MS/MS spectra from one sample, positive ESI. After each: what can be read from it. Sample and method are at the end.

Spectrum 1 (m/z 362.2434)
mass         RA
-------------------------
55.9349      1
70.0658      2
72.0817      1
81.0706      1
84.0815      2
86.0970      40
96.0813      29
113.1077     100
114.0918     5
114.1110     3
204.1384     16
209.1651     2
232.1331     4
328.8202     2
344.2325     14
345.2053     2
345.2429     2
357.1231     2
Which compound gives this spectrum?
Formula only (level 4): C20H31N3O3, [M+H]+. Retention time: 179 s.
Annotated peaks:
86.0970 = C5H12N+
96.0813 = C6H10N+
113.1077 = C6H13N2+
114.0918 = C6H12NO+
204.1384 = C13H18NO+ (loss of C7H14N2O2)
232.1331 = C14H18NO2+ (loss of C6H14N2O)

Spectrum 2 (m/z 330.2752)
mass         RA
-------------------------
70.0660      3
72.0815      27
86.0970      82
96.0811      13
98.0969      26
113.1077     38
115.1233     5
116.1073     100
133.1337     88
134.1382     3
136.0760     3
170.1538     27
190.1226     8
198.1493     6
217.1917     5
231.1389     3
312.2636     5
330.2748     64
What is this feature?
C17H36N3O3+; most likely C17H35N3O3 as [M+H]+. No structure assigned. Retention time: 170 s.
Annotated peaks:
72.0815 = C4H10N+
86.0970 = C5H12N+
96.0811 = C6H10N+
98.0969 = C6H12N+
113.1077 = C6H13N2+
115.1233 = C6H15N2+
116.1073 = C6H14NO+
133.1337 = C6H17N2O+ (loss of C11H19NO2)
170.1538 = C10H20NO+ (loss of C7H16N2O2)
198.1493 = C11H20NO2+ (loss of C6H16N2O)
217.1917 = C11H25N2O2+ (loss of C6H11NO)
330.2748 = precursor

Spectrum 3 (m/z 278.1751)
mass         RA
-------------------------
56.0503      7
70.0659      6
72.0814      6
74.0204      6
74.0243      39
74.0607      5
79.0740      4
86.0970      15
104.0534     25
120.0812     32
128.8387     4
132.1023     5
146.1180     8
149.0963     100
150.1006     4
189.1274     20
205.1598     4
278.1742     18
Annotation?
Ion formula C16H24NO3+; adduct and structure open. Retention time: 177 s.
Annotated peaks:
56.0503 = C3H6N+
70.0659 = C4H8N+
72.0814 = C4H10N+
74.0243 = C2H4NO2+
74.0607 = C3H8NO+
86.0970 = C5H12N+ (loss of C11H12O3)
120.0812 = C8H10N+ (loss of C8H14O3)
132.1023 = C6H14NO2+ (loss of C10H10O)
146.1180 = C7H16NO2+ (loss of C9H8O)
149.0963 = C10H13O+ (loss of C6H11NO2)
189.1274 = C13H17O+ (loss of C3H7NO2)
278.1742 = precursor

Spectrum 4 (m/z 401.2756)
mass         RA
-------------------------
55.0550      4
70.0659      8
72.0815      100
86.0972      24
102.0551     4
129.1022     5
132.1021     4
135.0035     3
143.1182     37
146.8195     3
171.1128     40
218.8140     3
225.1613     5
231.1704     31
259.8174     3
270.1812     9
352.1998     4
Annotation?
C19H37N4O5+; most likely C19H36N4O5 as [M+H]+. No structure assigned. Retention time: 165 s.
Ranked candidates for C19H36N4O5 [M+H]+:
CC(C)CC(NC(=O)C(NC(=O)C(C)NC(=O)C(N)C(C)C)C(C)C)C(=O)O (in silico) 14%
CCC(C)C(NC(=O)C(NC(=O)C(C)NC(=O)C(N)C(C)C)C(C)C)C(=O)O 11%
none of these 75%
Annotated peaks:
55.0550 = C4H7+
70.0659 = C4H8N+
72.0815 = C4H10N+
86.0972 = C5H12N+
129.1022 = C6H13N2O+
132.1021 = C6H14NO2+
143.1182 = C7H15N2O+
171.1128 = C8H15N2O2+
231.1704 = C11H23N2O3+ (loss of C8H14N2O2)
270.1812 = C13H24N3O3+ (loss of C6H13NO2)

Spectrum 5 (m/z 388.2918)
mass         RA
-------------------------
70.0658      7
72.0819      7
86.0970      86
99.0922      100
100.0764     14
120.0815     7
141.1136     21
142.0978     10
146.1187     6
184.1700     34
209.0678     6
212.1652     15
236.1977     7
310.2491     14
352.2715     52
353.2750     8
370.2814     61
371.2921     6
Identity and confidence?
Formula only (level 4): C18H37N5O4, [M+H]+. Retention time: 193 s.
Annotated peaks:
70.0658 = C4H8N+
86.0970 = C5H12N+
99.0922 = C5H11N2+
100.0764 = C5H10NO+
120.0815 = C8H10N+
141.1136 = C6H13N4+
142.0978 = C6H12N3O+
146.1187 = C7H16NO2+
184.1700 = C11H22NO+
212.1652 = C12H22NO2+ (loss of C6H16N4O2)
236.1977 = C10H26N3O3+ (loss of C8H12N2O)
310.2491 = C17H32N3O2+ (loss of CH6N2O2)
352.2715 = C18H34N5O2+ (loss of 2 H2O)
370.2814 = C18H36N5O3+ (loss of H2O)

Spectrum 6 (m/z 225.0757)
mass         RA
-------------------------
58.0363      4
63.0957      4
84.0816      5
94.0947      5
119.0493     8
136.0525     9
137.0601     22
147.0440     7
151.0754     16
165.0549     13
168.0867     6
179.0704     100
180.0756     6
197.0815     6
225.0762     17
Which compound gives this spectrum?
C11H13O5+; most likely C11H12O5 as [M+H]+. No structure assigned. Retention time: 174 s.
Annotated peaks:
119.0493 = C8H7O+ (loss of C3H6O4)
137.0601 = C8H9O2+ (loss of C3H4O3)
147.0440 = C9H7O2+ (loss of C2H6O3)
151.0754 = C9H11O2+ (loss of C2H2O3)
165.0549 = C9H9O3+ (loss of C2H4O2)
179.0704 = C10H11O3+ (loss of CH2O2)
197.0815 = C10H13O4+ (loss of CO)
225.0762 = precursor

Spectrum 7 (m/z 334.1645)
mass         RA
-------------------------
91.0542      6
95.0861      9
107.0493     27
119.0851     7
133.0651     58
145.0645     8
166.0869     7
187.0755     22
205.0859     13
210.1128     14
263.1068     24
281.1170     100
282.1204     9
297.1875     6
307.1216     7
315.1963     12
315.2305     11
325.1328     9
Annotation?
C18H24NO5+; most likely C18H20O5 as [M+NH4]+. No structure assigned. Retention time: 195 s.
Annotated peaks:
91.0542 = C7H7+
95.0861 = C7H11+
107.0493 = C7H7O+
119.0851 = C9H11+
133.0651 = C9H9O+
145.0645 = C10H9O+ (loss of C8H15NO4)
166.0869 = C9H12NO2+ (loss of C9H12O3)
187.0755 = C12H11O2+ (loss of C6H13NO3)
205.0859 = C12H13O3+ (loss of C6H11NO2)
210.1128 = C11H16NO3+ (loss of C7H8O2)
263.1068 = C18H15O2+ (loss of H9NO3)
281.1170 = C18H17O3+ (loss of 2 H2O + NH3)

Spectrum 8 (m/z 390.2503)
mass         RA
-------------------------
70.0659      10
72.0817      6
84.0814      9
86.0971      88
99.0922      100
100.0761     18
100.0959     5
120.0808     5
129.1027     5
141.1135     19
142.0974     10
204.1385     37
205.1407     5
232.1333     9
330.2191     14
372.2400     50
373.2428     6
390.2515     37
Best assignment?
C20H32N5O3+; most likely C20H31N5O3 as [M+H]+. No structure assigned. Retention time: 185 s.
Ranked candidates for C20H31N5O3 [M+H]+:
Bacithrocin A 1, CC(C)CC(=O)NC(Cc1ccccc1)C(=O)NC(C=O)CCCNC(=N)N 20%
CC(C)CC(NC(=O)Cc1ccccc1)C(=O)NC(C=O)CCCN=C(N)N 13%
none of these 67%
Annotated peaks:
70.0659 = C4H8N+
72.0817 = C4H10N+
84.0814 = C5H10N+
86.0971 = C5H12N+
99.0922 = C5H11N2+
100.0761 = C5H10NO+
120.0808 = C8H10N+
129.1027 = C6H13N2O+
141.1135 = C6H13N4+
142.0974 = C6H12N3O+
204.1385 = C13H18NO+ (loss of C7H14N4O2)
232.1333 = C14H18NO2+ (loss of C6H14N4O)
330.2191 = C19H28N3O2+ (loss of CH4N2O)
372.2400 = C20H30N5O2+ (loss of H2O)
390.2515 = precursor

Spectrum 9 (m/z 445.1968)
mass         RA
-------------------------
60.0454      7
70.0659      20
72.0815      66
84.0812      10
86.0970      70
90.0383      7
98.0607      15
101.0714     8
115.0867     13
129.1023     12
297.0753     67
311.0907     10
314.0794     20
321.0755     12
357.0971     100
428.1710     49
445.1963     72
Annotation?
Formula only (level 4): ion C23H29N2O7+; adduct uncertain. Retention time: 169 s.
Annotated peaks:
60.0454 = C2H6NO+
70.0659 = C4H8N+
72.0815 = C4H10N+
84.0812 = C5H10N+
86.0970 = C5H12N+
98.0607 = C5H8NO+
101.0714 = C4H9N2O+
115.0867 = C5H11N2O+
129.1023 = C6H13N2O+
297.0753 = C17H13O5+ (loss of C6H16N2O2)
314.0794 = C17H14O6+•
357.0971 = C19H17O7+ (loss of C4H12N2)
428.1710 = C23H26NO7+ (loss of NH3)
445.1963 = precursor

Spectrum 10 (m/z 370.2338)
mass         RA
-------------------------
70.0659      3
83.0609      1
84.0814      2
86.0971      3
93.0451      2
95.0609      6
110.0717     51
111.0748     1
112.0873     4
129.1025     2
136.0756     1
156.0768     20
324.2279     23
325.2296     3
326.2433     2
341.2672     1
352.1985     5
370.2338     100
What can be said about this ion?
Best ion formula, uncertain: C18H32N3O5+. Retention time: 153 s.
Annotated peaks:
70.0659 = C4H8N+
84.0814 = C5H10N+
86.0971 = C5H12N+
95.0609 = C5H7N2+
110.0717 = C5H8N3+
112.0873 = C5H10N3+
156.0768 = C6H10N3O2+
324.2279 = C17H30N3O3+ (loss of CH2O2)
370.2338 = precursor

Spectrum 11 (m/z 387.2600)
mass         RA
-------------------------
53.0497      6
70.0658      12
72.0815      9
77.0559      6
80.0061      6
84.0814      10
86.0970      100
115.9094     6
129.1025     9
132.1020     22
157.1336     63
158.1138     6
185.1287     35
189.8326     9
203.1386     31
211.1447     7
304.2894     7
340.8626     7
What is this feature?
C18H35N4O5+; most likely C18H34N4O5 as [M+H]+. No structure assigned. Retention time: 171 s.
Ranked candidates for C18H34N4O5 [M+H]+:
CCC(C)C(N)C(=O)NC(C)C(=O)NC(C)C(=O)NC(C(=O)O)C(C)CC 5%
CC(C)CC(N)C(=O)NC(C)C(=O)NC(C)C(=O)NC(CC(C)C)C(=O)O (in silico) 4%
CC(C)CC(NC(=O)C(C)NC(=O)C(CC(C)C)NC(=O)C(C)N)C(=O)O 4%
none of these 87%
Annotated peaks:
70.0658 = C4H8N+
72.0815 = C4H10N+
84.0814 = C5H10N+
86.0970 = C5H12N+
129.1025 = C6H13N2O+
132.1020 = C6H14NO2+
157.1336 = C8H17N2O+
185.1287 = C9H17N2O2+
203.1386 = C9H19N2O3+ (loss of C9H16N2O2)
211.1447 = C11H19N2O2+ (loss of C7H16N2O3)

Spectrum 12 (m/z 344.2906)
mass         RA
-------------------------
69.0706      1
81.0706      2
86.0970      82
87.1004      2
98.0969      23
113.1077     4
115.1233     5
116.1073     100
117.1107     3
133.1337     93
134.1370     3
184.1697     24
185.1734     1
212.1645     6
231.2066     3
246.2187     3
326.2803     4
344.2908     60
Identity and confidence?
C18H38N3O3+; most likely C18H37N3O3 as [M+H]+. No structure assigned. Retention time: 197 s.
Annotated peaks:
86.0970 = C5H12N+
98.0969 = C6H12N+
113.1077 = C6H13N2+
115.1233 = C6H15N2+
116.1073 = C6H14NO+
133.1337 = C6H17N2O+
184.1697 = C11H22NO+ (loss of C7H16N2O2)
212.1645 = C12H22NO2+ (loss of C6H16N2O)
326.2803 = C18H36N3O2+ (loss of H2O)
344.2908 = precursor

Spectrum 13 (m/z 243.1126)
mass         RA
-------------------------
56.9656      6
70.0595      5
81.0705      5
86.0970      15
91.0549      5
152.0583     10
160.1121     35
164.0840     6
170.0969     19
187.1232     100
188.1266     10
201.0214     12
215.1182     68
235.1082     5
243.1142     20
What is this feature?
Ion formula C14H15N2O2+; adduct and structure open. Retention time: 180 s.
Annotated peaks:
81.0705 = C6H9+ (loss of C8H6N2O2)
91.0549 = C7H7+ (loss of C7H8N2O2)
160.1121 = C11H14N+ (loss of C3HNO2)
170.0969 = C12H12N+ (loss of C2H3NO2)
187.1232 = C12H15N2+ (loss of C2O2)
215.1182 = C13H15N2O+ (loss of CO)
243.1142 = precursor

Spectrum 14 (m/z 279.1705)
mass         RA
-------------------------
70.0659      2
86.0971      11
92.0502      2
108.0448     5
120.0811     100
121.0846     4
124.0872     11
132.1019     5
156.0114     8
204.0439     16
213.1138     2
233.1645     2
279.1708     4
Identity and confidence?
C15H23N2O3+; most likely C15H22N2O3 as [M+H]+. No structure assigned. Retention time: 147 s.
Ranked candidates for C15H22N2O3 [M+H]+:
H-Phe-Leu-OH, CC(C)CC(NC(=O)C(N)Cc1ccccc1)C(=O)O 6%
Phenylalanylisoleucine, CCC(C)C(NC(=O)C(N)Cc1ccccc1)C(=O)O 4%
none of these 90%
Annotated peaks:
86.0971 = C5H12N+ (loss of C10H11NO3)
108.0448 = C6H6NO+ (loss of C9H17NO2)
120.0811 = C8H10N+ (loss of C7H13NO3)
132.1019 = C6H14NO2+ (loss of C9H9NO)
279.1708 = precursor

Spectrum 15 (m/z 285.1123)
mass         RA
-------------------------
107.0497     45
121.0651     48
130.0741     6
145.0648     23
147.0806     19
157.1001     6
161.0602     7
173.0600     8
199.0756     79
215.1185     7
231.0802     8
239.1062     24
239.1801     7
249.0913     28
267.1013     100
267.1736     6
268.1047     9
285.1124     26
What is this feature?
C17H17O4+; most likely C17H16O4 as [M+H]+. No structure assigned. Retention time: 187 s.
Annotated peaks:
107.0497 = C7H7O+ (loss of C10H10O3)
121.0651 = C8H9O+ (loss of C9H8O3)
145.0648 = C10H9O+ (loss of C7H8O3)
147.0806 = C10H11O+ (loss of C7H6O3)
161.0602 = C10H9O2+ (loss of C7H8O2)
173.0600 = C11H9O2+ (loss of C6H8O2)
199.0756 = C13H11O2+ (loss of C4H6O2)
231.0802 = C17H11O+ (loss of 3 H2O)
239.1062 = C16H15O2+ (loss of CH2O2)
249.0913 = C17H13O2+ (loss of 2 H2O)
267.1013 = C17H15O3+ (loss of H2O)
285.1124 = precursor

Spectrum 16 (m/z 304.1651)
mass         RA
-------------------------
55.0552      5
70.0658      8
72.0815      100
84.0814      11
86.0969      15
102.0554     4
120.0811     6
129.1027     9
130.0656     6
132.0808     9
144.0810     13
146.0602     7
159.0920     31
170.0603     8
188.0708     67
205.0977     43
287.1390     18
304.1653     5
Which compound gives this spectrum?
Level 3: C16H21N3O3 | [M+H]+ | Val-trp or isomer | CC(C)C(N)C(=O)NC(Cc1c[nH]c2ccccc12)C(=O)O. Retention time: 138 s.
Annotated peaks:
55.0552 = C4H7+
70.0658 = C4H8N+
72.0815 = C4H10N+
84.0814 = C5H10N+
86.0969 = C5H12N+
102.0554 = C4H8NO2+
120.0811 = C8H10N+ (loss of C8H12N2O3)
129.1027 = C6H13N2O+ (loss of C10H9NO2)
130.0656 = C9H8N+ (loss of C7H14N2O3)
132.0808 = C9H10N+ (loss of C7H12N2O3)
144.0810 = C10H10N+ (loss of C6H12N2O3)
146.0602 = C9H8NO+ (loss of C7H14N2O2)
159.0920 = C10H11N2+ (loss of C6H11NO3)
170.0603 = C11H8NO+ (loss of C5H14N2O2)
188.0708 = C11H10NO2+ (loss of C5H12N2O)
205.0977 = C11H13N2O2+ (loss of C5H9NO)
287.1390 = C16H19N2O3+ (loss of NH3)
304.1653 = precursor

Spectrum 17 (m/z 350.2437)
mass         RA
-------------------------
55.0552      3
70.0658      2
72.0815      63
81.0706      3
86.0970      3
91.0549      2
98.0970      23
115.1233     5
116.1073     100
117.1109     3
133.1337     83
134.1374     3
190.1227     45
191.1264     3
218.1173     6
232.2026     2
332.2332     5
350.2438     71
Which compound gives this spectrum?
C19H32N3O3+; most likely C19H31N3O3 as [M+H]+. No structure assigned. Class: Carboxylic acids and derivatives. Retention time: 159 s.
Annotated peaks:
72.0815 = C4H10N+
98.0970 = C6H12N+
115.1233 = C6H15N2+
116.1073 = C6H14NO+
133.1337 = C6H17N2O+
190.1227 = C12H16NO+ (loss of C7H16N2O2)
218.1173 = C13H16NO2+ (loss of C6H16N2O)
332.2332 = C19H30N3O2+ (loss of H2O)
350.2438 = precursor

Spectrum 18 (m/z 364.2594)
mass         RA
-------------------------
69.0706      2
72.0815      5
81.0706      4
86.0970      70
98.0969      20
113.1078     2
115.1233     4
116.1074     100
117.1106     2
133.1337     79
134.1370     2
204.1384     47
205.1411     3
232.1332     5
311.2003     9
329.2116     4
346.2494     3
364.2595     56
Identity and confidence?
C20H34N3O3+; most likely C20H33N3O3 as [M+H]+. No structure assigned. Retention time: 182 s.
Annotated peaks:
72.0815 = C4H10N+
86.0970 = C5H12N+
98.0969 = C6H12N+
115.1233 = C6H15N2+
116.1074 = C6H14NO+
133.1337 = C6H17N2O+
204.1384 = C13H18NO+ (loss of C7H16N2O2)
232.1332 = C14H18NO2+ (loss of C6H16N2O)
364.2595 = precursor

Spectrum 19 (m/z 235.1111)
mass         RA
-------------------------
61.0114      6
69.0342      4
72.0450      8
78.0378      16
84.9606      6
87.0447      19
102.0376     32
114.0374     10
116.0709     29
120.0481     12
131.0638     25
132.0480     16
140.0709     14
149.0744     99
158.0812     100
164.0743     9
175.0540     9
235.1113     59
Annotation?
C9H19N2O3S+; most likely C9H18N2O3S as [M+H]+. No structure assigned. Retention time: 144 s.
Ranked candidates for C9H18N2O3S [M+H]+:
CC(O)CC(=O)NCCC(=O)NCCS (in silico) 13%
none of these 87%
Annotated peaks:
61.0114 = C2H5S+ (loss of C7H14N2O3)
69.0342 = C4H5O+ (loss of C5H14N2O2S)
72.0450 = C3H6NO+ (loss of C6H13NO2S)
78.0378 = C2H8NS+ (loss of C7H11NO3)
87.0447 = C4H7O2+ (loss of C5H12N2OS)
102.0376 = C4H8NS+ (loss of C5H11NO3)
114.0374 = C5H8NS+ (loss of C4H11NO3)
116.0709 = C5H10NO2+ (loss of C4H9NOS)
120.0481 = C4H10NOS+ (loss of C5H9NO2)
131.0638 = C5H11N2S+ (loss of C4H8O3)
132.0480 = C5H10NOS+ (loss of C4H9NO2)
140.0709 = C7H10NO2+ (loss of C2H9NOS)
149.0744 = C5H13N2OS+ (loss of C4H6O2)
158.0812 = C7H12NO3+ (loss of C2H7NS)
164.0743 = C6H14NO2S+ (loss of C3H5NO)
175.0540 = C6H11N2O2S+ (loss of C3H8O)
235.1113 = precursor

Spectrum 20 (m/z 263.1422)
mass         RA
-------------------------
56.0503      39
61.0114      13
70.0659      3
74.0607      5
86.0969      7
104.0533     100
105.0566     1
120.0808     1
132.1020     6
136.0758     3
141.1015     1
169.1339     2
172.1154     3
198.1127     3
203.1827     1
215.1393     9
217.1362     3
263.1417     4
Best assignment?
Ion formula C11H23N2O3S+; adduct and structure open. Retention time: 167 s.
Annotated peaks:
56.0503 = C3H6N+
61.0114 = C2H5S+
74.0607 = C3H8NO+ (loss of C8H15NO2S)
86.0969 = C5H12N+ (loss of C6H11NO3S)
104.0533 = C4H10NS+ (loss of C7H13NO3)
132.1020 = C6H14NO2+ (loss of C5H9NOS)
215.1393 = C10H19N2O3+ (loss of CH4S)
263.1417 = precursor

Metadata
Organism or sample type: Rattus norvegicus
Mass spectrometer: Q Exactive
Study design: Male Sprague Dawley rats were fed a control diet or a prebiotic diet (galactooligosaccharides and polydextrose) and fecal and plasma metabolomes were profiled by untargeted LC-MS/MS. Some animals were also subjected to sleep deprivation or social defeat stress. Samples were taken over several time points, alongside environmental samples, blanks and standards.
Sample: time: time point 3; treatment: prebiotic diet (GOS and polydextrose); extract: methanol-water methanol-water (1:1); strain: Sprague Dawley; sleep: sleep deprivation; material: feces; latitude and longitude as deposited: 42.06 N, 87.67 W; method: C18 reverse phase, positive mode, Q Exactive
Title: ONR Primary - Stool and Plasma
Keywords: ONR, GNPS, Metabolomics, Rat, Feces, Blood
